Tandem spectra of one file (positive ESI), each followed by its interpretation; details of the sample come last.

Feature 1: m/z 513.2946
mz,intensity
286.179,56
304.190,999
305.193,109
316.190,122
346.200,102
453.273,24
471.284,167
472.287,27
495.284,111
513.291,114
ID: Composition C29H41N2O6+; not identified further. It comes off at 5.9 min.
Peaks: 513.291: C29H41N2O6+ precursor; 495.284: C29H39N2O5+ (H2O lost); 471.284: C27H39N2O5+ (C2H2O lost); 346.200: C20H28NO4+ (C9H13NO2 lost); 316.190: C19H26NO3+ (C10H15NO3 lost); 304.190: C18H26NO3+; 286.179: C18H24NO2+

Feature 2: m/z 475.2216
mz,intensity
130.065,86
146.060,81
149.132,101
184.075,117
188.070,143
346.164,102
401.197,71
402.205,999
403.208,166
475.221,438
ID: Likely formula C28H30N2O5 ([M+H]+, ion C28H31N2O5+). It comes off at 6.2 min.
Peaks: 475.221: C28H31N2O5+ precursor; 402.205: C26H28NO3+ (C2H3NO2 lost); 346.164: C19H24NO5+ (C9H7N lost); 188.070: C11H10NO2+; 184.075: C12H10NO+; 149.132: C11H17+; 146.060: C9H8NO+; 130.065: C9H8N+

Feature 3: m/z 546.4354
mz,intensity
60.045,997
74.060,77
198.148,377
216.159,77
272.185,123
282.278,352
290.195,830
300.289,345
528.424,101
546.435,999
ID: Likely formula C30H59NO7 ([M+H]+, ion C30H60NO7+). It comes off at 6.4 min.
Peaks: 546.435: C30H60NO7+ precursor; 528.424: C30H58NO6+ (H2O lost); 300.289: C18H38NO2+; 290.195: C14H28NO5+; 282.278: C18H36NO+; 272.185: C14H26NO4+; 216.159: C11H22NO3+; 198.148: C11H20NO2+; 74.060: C3H8NO+; 60.045: C2H6NO+

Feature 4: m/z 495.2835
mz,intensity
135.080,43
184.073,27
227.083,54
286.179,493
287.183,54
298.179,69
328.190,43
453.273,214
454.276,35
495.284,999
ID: Composition C29H39N2O5+; not identified further. It comes off at 6.5 min.
Peaks: 495.284: C29H39N2O5+ precursor; 453.273: C27H37N2O4+ (C2H2O lost); 328.190: C20H26NO3+ (C9H13NO2 lost); 298.179: C19H24NO2+ (C10H15NO3 lost); 286.179: C18H24NO2+; 135.080: C9H11O+

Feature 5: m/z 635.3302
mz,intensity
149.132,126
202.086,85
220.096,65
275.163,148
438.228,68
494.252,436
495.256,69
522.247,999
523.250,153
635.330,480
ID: No annotation. It comes off at 6.6 min.

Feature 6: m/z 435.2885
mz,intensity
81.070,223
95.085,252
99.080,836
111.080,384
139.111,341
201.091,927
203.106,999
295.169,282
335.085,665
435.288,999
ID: Composition C29H39O3+; not identified further. Another ion of the same compound would help confirm this. It comes off at 6.6 min.
Peaks: 435.288: C29H39O3+ precursor; 295.169: C20H23O2+ (C9H16O lost); 203.106: C13H15O2+; 201.091: C13H13O2+; 139.111: C9H15O+; 111.080: C7H11O+; 99.080: C6H11O+; 95.085: C7H11+; 81.070: C6H9+

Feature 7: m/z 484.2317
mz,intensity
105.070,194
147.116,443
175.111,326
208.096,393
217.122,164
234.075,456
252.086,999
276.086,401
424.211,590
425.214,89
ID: Composition C27H34NO7+; not identified further. It comes off at 6.8 min.
Peaks: 424.211: C25H30NO5+ (C2H4O2 lost); 276.086: C14H14NO5+; 252.086: C12H14NO5+; 234.075: C12H12NO4+; 217.122: C14H17O2+; 208.096: C11H14NO3+; 175.111: C12H15O+; 147.116: C11H15+; 105.070: C8H9+

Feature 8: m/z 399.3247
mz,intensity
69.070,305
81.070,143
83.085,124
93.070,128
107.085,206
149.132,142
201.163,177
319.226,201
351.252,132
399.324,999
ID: Composition C27H43O2+; not identified further. It comes off at 6.9 min.
Peaks: 399.324: C27H43O2+ precursor; 201.163: C15H21+ (C12H22O2 lost); 149.132: C11H17+; 107.085: C8H11+; 93.070: C7H9+; 83.085: C6H11+; 81.070: C6H9+; 69.070: C5H9+

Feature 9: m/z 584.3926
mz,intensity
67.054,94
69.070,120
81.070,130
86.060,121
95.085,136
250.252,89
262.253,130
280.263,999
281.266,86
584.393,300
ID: Composition C35H54NO6+; not identified further. It comes off at 7.3 min.
Peaks: 584.393: C35H54NO6+ precursor; 280.263: C18H34NO+; 262.253: C18H32N+; 250.252: C17H32N+; 95.085: C7H11+; 86.060: C4H8NO+; 81.070: C6H9+; 69.070: C5H9+; 67.054: C5H7+

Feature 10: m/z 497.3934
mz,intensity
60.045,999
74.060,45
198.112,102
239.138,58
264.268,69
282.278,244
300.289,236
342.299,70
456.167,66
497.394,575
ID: Level 4: C28H52N2O5 | [M+H]+. It comes off at 7.3 min.
Peaks: 497.394: C28H53N2O5+ precursor; 342.299: C20H40NO3+ (C8H13NO2 lost); 300.289: C18H38NO2+ (C10H15NO3 lost); 282.278: C18H36NO+; 264.268: C18H34N+; 239.138: C12H19N2O3+; 198.112: C10H16NO3+; 74.060: C3H8NO+; 60.045: C2H6NO+

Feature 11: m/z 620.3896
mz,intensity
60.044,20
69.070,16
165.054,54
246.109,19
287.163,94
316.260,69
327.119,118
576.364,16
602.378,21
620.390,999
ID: Composition C36H55NNaO6+; not identified further. Another ion of the same compound would help confirm this. It comes off at 7.8 min.
Peaks: 620.390: C36H55NNaO6+ precursor; 576.364: C34H51NNaO5+ (C2H4O lost); 327.119: C17H20NaO5+; 316.260: C19H35NNaO+; 287.163: C18H23O3+; 246.109: C12H17NNaO3+; 165.054: C9H9O3+; 69.070: C5H9+; 60.044: C2H6NO+

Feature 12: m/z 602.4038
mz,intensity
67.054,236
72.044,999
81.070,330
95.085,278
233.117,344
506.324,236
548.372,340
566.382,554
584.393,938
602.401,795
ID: Composition C35H56NO7+; not identified further. It comes off at 7.8 min.
Peaks: 602.401: C35H56NO7+ precursor; 584.393: C35H54NO6+ (H2O lost); 566.382: C35H52NO5+ (2 H2O lost); 548.372: C35H50NO4+ (3 H2O lost); 506.324: C32H44NO4+ (C3H12O3 lost); 233.117: C14H17O3+; 95.085: C7H11+; 81.070: C6H9+; 72.044: C3H6NO+; 67.054: C5H7+

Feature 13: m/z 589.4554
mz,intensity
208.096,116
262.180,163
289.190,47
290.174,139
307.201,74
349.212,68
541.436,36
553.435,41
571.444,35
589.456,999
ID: Formula C35H60N2O5 ([M+H]+), rings plus double bonds: 7. No structure assigned. It comes off at 8.5 min.
Peaks: 589.456: C35H61N2O5+ precursor; 571.444: C35H59N2O4+ (H2O lost); 553.435: C35H57N2O3+ (2 H2O lost); 541.436: C34H57N2O3+ (CH4O2 lost); 349.212: C19H29N2O4+; 307.201: C17H27N2O3+; 290.174: C17H24NO3+; 289.190: C17H25N2O2+; 262.180: C16H24NO2+; 208.096: C11H14NO3+

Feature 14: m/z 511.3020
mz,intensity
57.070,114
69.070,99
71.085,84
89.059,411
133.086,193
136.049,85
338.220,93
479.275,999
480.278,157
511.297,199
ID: Likely formula C29H44O6 ([M+Na]+, ion C29H44NaO6+). It comes off at 8.5 min.
Peaks: 511.297: C29H44NaO6+ precursor; 479.275: C28H40NaO5+ (CH4O lost); 71.085: C5H11+; 69.070: C5H9+; 57.070: C4H9+

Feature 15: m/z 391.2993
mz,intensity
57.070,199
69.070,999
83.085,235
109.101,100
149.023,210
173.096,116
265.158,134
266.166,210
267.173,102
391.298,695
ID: Ion formula probably C28H39O+. Another ion of the same compound would help confirm this. It comes off at 8.5 min.
Peaks: 391.298: C28H39O+ precursor; 267.173: C19H23O+ (C9H16 lost); 266.166: C19H22O+•; 265.158: C19H21O+ (C9H18 lost); 173.096: C12H13O+; 109.101: C8H13+; 83.085: C6H11+; 69.070: C5H9+; 57.070: C4H9+

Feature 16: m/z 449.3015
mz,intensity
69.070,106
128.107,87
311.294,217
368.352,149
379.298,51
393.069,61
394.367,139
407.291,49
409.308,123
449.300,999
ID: Composition C28H42NaO3+; not identified further. Another ion of the same compound would help confirm this. It comes off at 8.9 min.
Peaks: 449.300: C28H42NaO3+ precursor; 407.291: C26H40NaO2+ (C2H2O lost); 379.298: C27H39O+ (CH3NaO2 lost); 311.294: C20H39O2+ (C8H3NaO lost); 69.070: C5H9+

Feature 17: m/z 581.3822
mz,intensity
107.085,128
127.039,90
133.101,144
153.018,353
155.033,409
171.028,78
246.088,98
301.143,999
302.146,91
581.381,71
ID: Ion formula probably C36H53O6+. It comes off at 9.4 min.
Peaks: 581.381: C36H53O6+ precursor; 301.143: C18H21O4+; 171.028: C7H7O5+; 155.033: C7H7O4+; 153.018: C7H5O4+; 133.101: C10H13+; 127.039: C6H7O3+; 107.085: C8H11+

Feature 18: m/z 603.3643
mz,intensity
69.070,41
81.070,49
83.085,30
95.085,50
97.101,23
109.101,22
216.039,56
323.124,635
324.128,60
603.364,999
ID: Likely formula C36H52O6 ([M+Na]+, ion C36H52NaO6+). It comes off at 9.4 min.
Ranked candidates for C36H52O6 [M+Na]+: CCCCCC=CCC=CCCCCCCCC(=O)Oc1cc(OC)c2c(c1C=O)OC(C)(CC(=O)C=C(C)C)CC2: 0.04; CCCCCC=CCC=CCCCCCCCC(=O)Oc1cc(O)cc2c1C(=O)OC(C)CCCC(=O)CCCC=C2 (in silico): 0.04; CCCCCC=CCC=CCCCCCCCC(=O)Oc1cc(O)c2c(c1)C=CCCCC(=O)CCCC(C)OC2=O (in silico): 0.04; none of these: 0.88
Peaks: 603.364: C36H52NaO6+ precursor; 323.124: C18H20NaO4+; 95.085: C7H11+; 83.085: C6H11+; 81.070: C6H9+; 69.070: C5H9+

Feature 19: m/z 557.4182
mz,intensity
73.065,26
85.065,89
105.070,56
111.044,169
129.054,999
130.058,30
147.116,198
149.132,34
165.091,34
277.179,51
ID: Ion formula probably C35H57O5+. It comes off at 9.6 min.
Peaks: 277.179: C17H25O3+; 147.116: C11H15+; 129.054: C6H9O3+; 111.044: C6H7O2+; 105.070: C8H9+; 85.065: C5H9O+

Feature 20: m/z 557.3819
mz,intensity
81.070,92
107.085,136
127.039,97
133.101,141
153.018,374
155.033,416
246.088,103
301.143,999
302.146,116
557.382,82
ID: Likely formula C34H52O6 ([M+H]+, ion C34H53O6+). It comes off at 9.8 min.
Peaks: 557.382: C34H53O6+ precursor; 301.143: C18H21O4+; 246.088: C14H14O4+•; 155.033: C7H7O4+; 153.018: C7H5O4+; 133.101: C10H13+; 127.039: C6H7O3+; 107.085: C8H11+; 81.070: C6H9+

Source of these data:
Source: Alternaria
Acquired on: Q Exactive
Extract: ethyl acetate
Method: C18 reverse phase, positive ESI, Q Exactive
Material: fungal culture extract
Time: 3 weeks
Project: Chemical and Genetic Fungal Diversity
Repository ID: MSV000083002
